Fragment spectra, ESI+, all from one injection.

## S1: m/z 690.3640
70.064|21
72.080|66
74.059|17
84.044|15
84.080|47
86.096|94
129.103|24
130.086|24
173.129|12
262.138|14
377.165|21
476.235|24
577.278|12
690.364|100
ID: C29H52N7O12+; most likely C29H51N7O12 as [M+H]+. No structure assigned. RT = 6.1 min.
Assigned peaks: 690.364: C29H52N7O12+ precursor; 577.278: C27H39N5O9+•; 476.235: C19H34N5O9+; 173.129: C8H17N2O2+; 130.086: C6H12NO2+; 129.103: C6H13N2O+; 86.096: C5H12N+; 84.080: C5H10N+; 84.044: C4H6NO+; 74.059: C3H8NO+; 72.080: C4H10N+; 70.064: C4H8N+

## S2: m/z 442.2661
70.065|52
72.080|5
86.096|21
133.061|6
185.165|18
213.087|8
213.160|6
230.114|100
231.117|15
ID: C20H36N5O6+; most likely C20H35N5O6 as [M+H]+. No structure assigned. RT = 6.1 min.
Possible structures for C20H35N5O6 [M+H]+ (probability): CC(C)CC(N)C(=O)NC(C(=O)N1CCCC1C(=O)NC(CC(N)=O)C(=O)O)C(C)C (in silico), p=0.07; CCC(C)C(N)C(=O)NC(C(=O)N1CCCC1C(=O)NC(CC(N)=O)C(=O)O)C(C)C (in silico), p=0.04; not listed, p=0.89
Assigned peaks: 230.114: C9H16N3O4+; 213.160: C11H21N2O2+; 213.087: C9H13N2O4+; 185.165: C10H21N2O+; 133.061: C4H9N2O3+; 86.096: C5H12N+; 72.080: C4H10N+; 70.065: C4H8N+

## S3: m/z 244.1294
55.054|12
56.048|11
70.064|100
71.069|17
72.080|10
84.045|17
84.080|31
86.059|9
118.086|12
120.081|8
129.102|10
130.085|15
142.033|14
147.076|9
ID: Ion formula probably C10H18N3O4+. RT = 6.1 min.
Assigned peaks: 147.076: C5H11N2O3+ loss of C5H7NO; 129.102: C6H13N2O+; 120.081: C8H10N+; 118.086: C5H12NO2+; 86.059: C4H8NO+; 84.080: C5H10N+; 84.045: C4H6NO+; 70.064: C4H8N+; 55.054: C4H7+

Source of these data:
Source: Pseudomonas aeruginosa
Instrument: timsTOF Pro
Strain: isolate F1764
Material: bacterial cell pellet
Method: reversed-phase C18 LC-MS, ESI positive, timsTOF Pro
Medium: LB medium
Time: grown to OD600 about 2
Extract: methanol
Study: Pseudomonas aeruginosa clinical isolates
